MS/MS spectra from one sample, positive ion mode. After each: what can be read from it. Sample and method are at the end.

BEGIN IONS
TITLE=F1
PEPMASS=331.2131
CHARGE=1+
55.0547 8 C4H7+
67.0546 5 C5H7+
69.0339 4 C4H5O+
69.0702 3
71.0861 2
79.0545 4
81.0700 6 C6H9+
83.0857 14 C6H11+
93.0698 4
95.0855 4 C7H11+
97.1012 48 C7H13+
107.0855 13 C8H11+
109.1013 4
111.0807 2
121.1013 3
125.0961 72
126.0993 3
135.0804 7 C9H11O+ loss of C8H20O5
139.1118 2
143.1067 14 C8H15O2+ loss of C9H16O4
153.0911 8 C9H13O2+ loss of C8H18O4
161.0605 2
171.1017 17 C9H15O3+ loss of C8H16O3
189.1121 100 C9H17O4+ loss of C8H14O2
190.1157 4
203.1061 3
277.2145 3
313.2026 3
END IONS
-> C17H31O6+; most likely C17H30O6 as [M+H]+. No structure assigned. (p = 0.98). tR 265 s.
Candidates for C17H30O6 [M+H]+, with the chance of each: O=C(O)CCCCCCCOC(=O)CCCCCCCC(=O)O (in silico) (0.10); something else (0.90)

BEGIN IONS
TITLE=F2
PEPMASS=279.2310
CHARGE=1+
55.0548 9 C4H7+
57.0704 13 C4H9+
67.0546 63 C5H7+
69.0702 16 C5H9+
71.0858 12 C5H11+
79.0545 10 C6H7+
81.0700 100 C6H9+ loss of C12H22O2
83.0856 12 C6H11+ loss of C12H20O2
93.0699 20 C7H9+ loss of C11H22O2
95.0855 93 C7H11+ loss of C11H20O2
99.0806 10 C6H11O+ loss of C12H20O
105.0697 9 C8H9+ loss of C10H22O2
107.0855 23 C8H11+ loss of C10H20O2
109.1012 43 C8H13+ loss of C10H18O2
119.0855 14 C9H11+ loss of C9H20O2
121.1012 22
123.0805 12 C8H11O+ loss of C10H20O
123.1168 36 C9H15+ loss of C9H16O2
125.0963 9
131.0854 12 C10H11+ loss of C8H20O2
133.1012 13
135.1169 17 C10H15+ loss of C8H16O2
137.1323 13 C10H17+ loss of C8H14O2
145.1011 11 C11H13+ loss of C7H18O2
147.1170 9 C11H15+ loss of C7H16O2
149.0235 11
149.0964 8 C10H13O+ loss of C8H18O
149.1325 9 C11H17+ loss of C7H14O2
151.1116 17 C10H15O+ loss of C8H16O
159.1171 10
163.1118 9 C11H15O+ loss of C7H16O
173.1325 9
243.2113 8 C18H27+ loss of 2 H2O
261.1843 10
261.2202 9 C18H29O+ loss of H2O
279.2315 40 precursor
END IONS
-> The ion is C18H31O2+. Class: Fatty Acyls. (p = 1.00). tR 265 s.

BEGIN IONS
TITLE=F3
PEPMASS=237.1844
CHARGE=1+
55.0548 7 C4H7+ loss of C11H18O2
67.0547 14 C5H7+ loss of C10H18O2
69.0339 8 C4H5O+ loss of C11H20O
69.0702 7 C5H9+ loss of C10H16O2
71.0494 17 C4H7O+ loss of C11H18O
79.0544 10 C6H7+ loss of C9H18O2
81.0700 28 C6H9+ loss of C9H16O2
91.0543 100 C7H7+ loss of C8H18O2
93.0699 21 C7H9+ loss of C8H16O2
95.0856 22 C7H11+ loss of C8H14O2
99.0803 8 C6H11O+ loss of C9H14O
105.0699 15 C8H9+ loss of C7H16O2
107.0855 25 C8H11+ loss of C7H14O2
109.0649 13 C7H9O+ loss of C8H16O
109.1013 18 C8H13+ loss of C7H12O2
119.0857 9 C9H11+ loss of C6H14O2
121.0647 7 C8H9O+ loss of C7H16O
121.1013 19
123.0805 7 C8H11O+ loss of C7H14O
123.1168 13 C9H15+ loss of C6H10O2
127.1117 34 C8H15O+ loss of C7H10O
131.0856 12
133.1012 21
135.1165 9 C10H15+ loss of C5H10O2
145.1011 17
149.0961 8 C10H13O+ loss of C5H12O
151.1119 45 C10H15O+ loss of C5H10O
155.1067 12 C9H15O2+ loss of C6H10
159.1172 11 C12H15+ loss of C3H10O2
177.1638 8 C13H21+ loss of C2H4O2
191.0854 16
201.1636 10 C15H21+ loss of 2 H2O
204.0942 11
219.1179 33
219.1740 10 C15H23O+ loss of H2O
237.1849 16 precursor
END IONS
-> The ion is C15H25O2+. (p = 1.00). tR 268 s.

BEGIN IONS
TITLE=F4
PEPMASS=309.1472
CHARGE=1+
81.0701 8 C6H9+
91.0542 10 C7H7+
93.0699 8 C7H9+
105.0699 20 C8H9+
107.0492 58 C7H7O+
117.0698 12 C9H9+ loss of C11H12O3
119.0490 8 C8H7O+ loss of C12H14O2
121.0648 9 C8H9O+ loss of C12H12O2
129.0696 8 C10H9+ loss of C10H12O3
130.0412 9 C9H6O+•
131.0492 18 C9H7O+ loss of C11H14O2
131.0854 12 C10H11+ loss of C10H10O3
133.0648 59 C9H9O+ loss of C11H12O2
137.0597 78 C8H9O2+ loss of C12H12O
147.0440 26 C9H7O2+ loss of C11H14O
147.0804 25 C10H11O+ loss of C10H10O2
149.0599 9 C9H9O2+ loss of C11H12O
157.0650 14 C11H9O+ loss of C9H12O2
157.1011 10 C12H13+ loss of C8H8O3
161.0598 43 C10H9O2+ loss of C10H12O
162.0676 75 C10H10O2+•
163.0754 19 C10H11O2+ loss of C10H10O
171.0804 10 C12H11O+ loss of C8H10O2
175.0754 12 C11H11O2+ loss of C9H10O
185.0961 26 C13H13O+ loss of C7H8O2
201.0908 9 C13H13O2+ loss of C7H8O
207.0804 12 C15H11O+ loss of C5H10O2
215.1066 8 C14H15O2+ loss of C6H6O
229.0858 22 C14H13O3+ loss of C6H8
235.0753 51 C16H11O2+ loss of C4H10O
249.1272 16 C18H17O+ loss of C2H4O2
255.1015 19 C16H15O3+ loss of C4H6
267.1011 23 C17H15O3+ loss of C3H6
277.1217 21 C19H17O2+ loss of CH4O
291.1951 11
309.1476 100 precursor
END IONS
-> The ion is C20H21O3+. (p = 0.98). tR 270 s.

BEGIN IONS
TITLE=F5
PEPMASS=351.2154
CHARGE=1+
67.0547 6 C5H7+
69.0702 6 C5H9+
81.0702 8 C6H9+
85.0648 4 C5H9O+
89.0593 4
93.0698 9 C7H9+
95.0856 12 C7H11+
97.0649 4 C6H9O+
99.0440 6 C5H7O2+
99.0805 5 C6H11O+
107.0855 12 C8H11+
109.0649 5 C7H9O+
109.1012 8 C8H13+
111.0809 5 C7H11O+
119.0855 5 C9H11+
121.1009 8
123.0806 6 C8H11O+
125.0965 8
133.1011 5
135.1168 4 C10H15+
137.0962 4 C9H13O+
139.1118 6 C9H15O+
145.1012 4 C11H13+
149.0963 6 C10H13O+
165.0909 4 C10H13O2+ loss of C10H18O3
167.1065 17 C10H15O2+ loss of C10H16O3
199.1484 4 C15H19+ loss of C5H12O5
209.0788 6
217.1589 5 C15H21O+ loss of C5H10O4
269.1896 4 C19H25O+ loss of CH6O4
287.2007 12 C19H27O2+ loss of CH2O2 + H2O
291.1931 7
305.2107 4 C19H29O3+ loss of CH2O2
315.1960 5 C20H27O3+ loss of 2 H2O
333.2043 8 C20H29O4+ loss of H2O
351.2150 100 precursor
END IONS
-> The ion is C20H31O5+. (p = 0.99). tR 272 s.

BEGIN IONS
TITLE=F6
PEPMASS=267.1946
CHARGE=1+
57.0704 41 C4H9+
67.0546 27 C5H7+
69.0702 28 C5H9+ loss of C11H18O3
71.0494 26 C4H7O+ loss of C12H20O2
71.0858 19 C5H11+ loss of C11H16O3
79.0544 30 C6H7+ loss of C10H20O3
81.0700 52 C6H9+ loss of C10H18O3
83.0493 17 C5H7O+ loss of C11H20O2
83.0858 18 C6H11+ loss of C10H16O3
85.0648 28 C5H9O+ loss of C11H18O2
91.0543 19 C7H7+ loss of C9H20O3
93.0699 37 C7H9+ loss of C9H18O3
95.0493 20 C6H7O+ loss of C10H20O2
95.0856 53 C7H11+ loss of C9H16O3
97.0648 18 C6H9O+ loss of C10H18O2
99.0442 22
99.0805 25 C6H11O+ loss of C10H16O2
105.0700 20 C8H9+ loss of C8H18O3
107.0855 29 C8H11+ loss of C8H16O3
109.0648 34 C7H9O+ loss of C9H18O2
109.1011 34 C8H13+ loss of C8H14O3
111.0804 17 C7H11O+ loss of C9H16O2
119.0859 26 C9H11+ loss of C7H16O3
121.1014 34
123.0803 40 C8H11O+ loss of C8H16O2
127.1120 18
133.1013 24
145.1010 16 C11H13+ loss of C5H14O3
147.1169 19 C11H15+ loss of C5H12O3
149.0963 18 C10H13O+ loss of C6H14O2
191.1069 16
209.1168 37
231.1378 18
249.1468 20
249.1850 100 C16H25O2+ loss of H2O
267.1954 85 precursor
END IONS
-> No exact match. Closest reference: FA 18:3;O2 ([M+H-H2O]+ 293.2111), shifted by -26.0157 (-C2H2). Ion formula C16H27O3+. Treat the relationship as a lead only. tR 273 s.

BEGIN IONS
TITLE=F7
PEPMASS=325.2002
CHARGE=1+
55.0548 34 C4H7+
57.0704 37
67.0546 43 C5H7+
69.0702 37 C5H9+
71.0858 92
81.0700 64 C6H9+
83.0856 50 C6H11+
87.0442 41 C4H7O2+
91.0542 33 C7H7+
93.0699 75 C7H9+
95.0855 97 C7H11+
97.0651 38 C6H9O+
97.1009 41 C7H13+
99.0804 100
105.0699 32 C8H9+
107.0856 60 C8H11+
109.1010 57 C8H13+
111.0804 33 C7H11O+
117.0700 34 C9H9+
119.0856 53 C9H11+
121.1013 52
123.0804 48 C8H11O+
125.0963 32
131.0858 57 C10H11+ loss of C8H18O5
133.1014 34
135.0802 38 C9H11O+ loss of C9H18O4
137.0961 53 C9H13O+ loss of C9H16O4
147.1169 35 C11H15+ loss of C7H14O5
149.0962 36 C10H13O+ loss of C8H16O4
151.0751 36 C9H11O2+ loss of C9H18O3
191.1072 61 C12H15O2+ loss of C6H14O3
261.1855 48
289.1793 67
289.2154 34
307.1898 57 C18H27O4+ loss of H2O
325.1998 55 precursor
END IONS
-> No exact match. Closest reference: FA 18:3;O2 ([M+H-H2O]+ 293.2111), shifted by +31.9898 (+O2). That gives C18H29O5+. The formula is firmer than the structure. tR 275 s.

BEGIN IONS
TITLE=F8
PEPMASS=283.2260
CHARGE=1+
57.0704 42 C4H9+
67.0545 47 C5H7+
69.0702 46 C5H9+
71.0495 32 C4H7O+
71.0858 46 C5H11+
79.0544 18 C6H7+
81.0700 100 C6H9+
83.0857 45 C6H11+
93.0700 49 C7H9+ loss of C10H22O3
95.0856 92 C7H11+ loss of C10H20O3
97.0651 21 C6H9O+ loss of C11H22O2
97.1011 28 C7H13+ loss of C10H18O3
99.0441 24 C5H7O2+ loss of C12H24O
99.0804 31 C6H11O+ loss of C11H20O2
105.0700 18 C8H9+ loss of C9H22O3
107.0855 47 C8H11+ loss of C9H20O3
109.1013 70 C8H13+ loss of C9H18O3
111.0805 19 C7H11O+ loss of C10H20O2
119.0855 19 C9H11+ loss of C8H20O3
121.1013 55
123.0804 17 C8H11O+ loss of C9H20O2
123.1167 34 C9H15+ loss of C8H16O3
125.0963 22
133.1013 19
135.1169 50 C10H15+ loss of C7H16O3
147.1169 21 C11H15+ loss of C6H16O3
149.0956 21 C10H13O+ loss of C7H18O2
149.1329 25 C11H17+ loss of C6H14O3
163.1486 17 C12H19+ loss of C5H12O3
167.1066 20 C10H15O2+ loss of C7H16O
225.1284 19
242.2846 40
247.1697 21
247.2064 25 C17H27O+ loss of 2 H2O
265.1806 22
265.2159 97 C17H29O2+ loss of H2O
END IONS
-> The ion is C17H31O3+. (p = 0.98). tR 275 s.

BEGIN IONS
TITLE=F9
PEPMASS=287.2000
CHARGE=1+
57.0704 7 C4H9+
67.0547 7 C5H7+
69.0701 10 C5H9+
71.0495 6 C4H7O+
71.0858 6 C5H11+
81.0701 16 C6H9+
83.0856 8 C6H11+
85.0649 30 C5H9O+
85.1013 5 C6H13+
93.0699 8 C7H9+ loss of C12H18O2
95.0854 21 C7H11+ loss of C12H16O2
97.1010 6 C7H13+ loss of C12H14O2
107.0854 10 C8H11+ loss of C11H16O2
109.1012 13 C8H13+ loss of C11H14O2
111.0802 5 C7H11O+ loss of C12H16O
113.0596 5 C6H9O2+ loss of C13H18
119.0855 5 C9H11+ loss of C10H16O2
121.1011 12
123.1169 7 C9H15+ loss of C10H12O2
131.0854 6 C10H11+ loss of C9H16O2
133.1013 8
135.0804 12 C9H11O+ loss of C10H16O
135.1167 9 C10H15+ loss of C9H12O2
145.1014 6 C11H13+ loss of C8H14O2
149.1324 6 C11H17+ loss of C8H10O2
159.1168 7 C12H15+ loss of C7H12O2
171.0800 8 C12H11O+ loss of C7H16O
173.0961 10 C12H13O+ loss of C7H14O
213.1273 22 C15H17O+ loss of C4H10O
227.1435 12 C16H19O+ loss of C3H8O
231.1380 17 C15H19O2+ loss of C4H8
241.1954 5 C18H25+ loss of CH2O2
251.2006 9
269.1891 20 C19H25O+ loss of H2O
270.2071 9
287.2000 100 precursor
END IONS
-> The ion is C19H27O2+. (p = 0.99). tR 279 s.

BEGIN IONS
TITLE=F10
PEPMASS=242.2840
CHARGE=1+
55.0547 2 C4H7+ loss of C12H29N
57.0704 42 C4H9+ loss of C12H27N
59.0495 7
67.0545 6
69.0702 5 C5H9+ loss of C11H27N
71.0495 2
71.0858 33 C5H11+ loss of C11H25N
81.0702 10
83.0856 3 C6H11+ loss of C10H25N
85.0648 5
85.1014 23 C6H13+ loss of C10H23N
91.0541 2
93.0696 5
95.0493 2
95.0856 12
97.1010 5 C7H13+ loss of C9H23N
99.0437 5
99.0805 7
105.0698 2
107.0852 5
109.0647 3
109.1012 8
113.0597 2
113.0960 2
119.0856 5
121.1011 6
123.0802 7
123.1169 3
127.0750 3
133.1014 3
145.1016 2
147.1171 3
151.1115 3
207.1015 5
224.2012 8
242.2842 100 precursor
END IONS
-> The ion is C16H36N+. Class: Organonitrogen compounds. (p = 1.00). tR 280 s.

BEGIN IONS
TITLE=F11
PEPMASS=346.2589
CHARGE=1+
55.0547 21 C4H7+
67.0545 22 C5H7+
69.0702 24 C5H9+
71.0494 18 C4H7O+
71.0858 18 C5H11+
81.0701 59 C6H9+
83.0857 28 C6H11+
93.0699 30 C7H9+
95.0855 64 C7H11+
97.1012 27 C7H13+
99.0440 31 C5H7O2+
105.0700 21 C8H9+
107.0856 42 C8H11+
109.1012 53 C8H13+
111.0805 19 C7H11O+
113.0961 18 C7H13O+
119.0857 24 C9H11+
121.1010 39
123.0806 21 C8H11O+
125.0961 32
127.1117 37 C8H15O+
133.1011 26
135.1169 20 C10H15+
137.0962 25 C9H13O+
139.0749 21 C8H11O2+
139.1119 36 C9H15O+
155.1066 56 C9H15O2+ loss of C9H21NO3
175.0966 25 C8H15O4+ loss of C10H21NO
189.1120 18 C9H17O4+ loss of C9H19NO
203.1273 33 C10H19O4+ loss of C8H17NO
247.2059 39 C17H27O+ loss of CH9NO4
251.2000 24 C16H27O2+ loss of C2H9NO3
265.2161 100 C17H29O2+ loss of CH7NO3
275.2004 20 C18H27O2+ loss of H9NO3
293.2110 52 C18H29O3+ loss of 2 H2O + NH3
311.2196 24
END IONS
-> C18H36NO5+; most likely C18H32O5 as [M+NH4]+. No structure assigned. (p = 0.96). tR 280 s.

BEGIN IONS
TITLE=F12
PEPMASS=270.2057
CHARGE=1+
55.0547 9 C4H7+
57.0704 14 C4H9+
67.0546 22 C5H7+
69.0702 16 C5H9+
71.0858 24 C5H11+ loss of C10H17NO3
79.0545 8 C6H7+ loss of C9H21NO3
81.0700 30 C6H9+ loss of C9H19NO3
83.0857 12 C6H11+ loss of C9H17NO3
85.0649 9 C5H9O+ loss of C10H19NO2
88.0393 8 C3H6NO2+ loss of C12H22O
93.0700 22 C7H9+ loss of C8H19NO3
95.0856 55 C7H11+ loss of C8H17NO3
97.1012 9 C7H13+ loss of C8H15NO3
99.0805 14 C6H11O+ loss of C9H17NO2
107.0856 14 C8H11+ loss of C7H17NO3
109.1013 30 C8H13+ loss of C7H15NO3
112.1121 29 C7H14N+ loss of C8H14O3
116.1070 100 C6H14NO+ loss of C9H14O2
119.0854 9 C9H11+ loss of C6H17NO3
121.1012 17
123.1167 9 C9H15+ loss of C6H13NO3
131.0859 6 C10H11+ loss of C5H17NO3
133.1014 9
135.1167 14 C10H15+ loss of C5H13NO3
137.0961 17 C9H13O+ loss of C6H15NO2
149.1327 7 C11H17+ loss of C4H11NO3
154.1227 9 C9H16NO+ loss of C6H12O2
155.1065 8 C9H15O2+ loss of C6H13NO
159.1169 8 C12H15+ loss of C3H13NO3
172.1332 55 C9H18NO2+ loss of C6H10O
205.1944 9
210.1851 8 C13H24NO+ loss of C2H4O2
215.1795 7
233.1898 7
251.2008 8
270.2059 81 precursor
END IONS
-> C15H28NO3+; most likely C15H27NO3 as [M+H]+. No structure assigned. (p = 0.94). tR 280 s.

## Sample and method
Organism: Homo sapiens
Instrument: Q Exactive
Clinical group: healthy
Method: C18 positive ESI, Q Exactive
Extract: ethanol-water (9:1)
Material: anal region
Title: Amerindians UrbanizationGradient
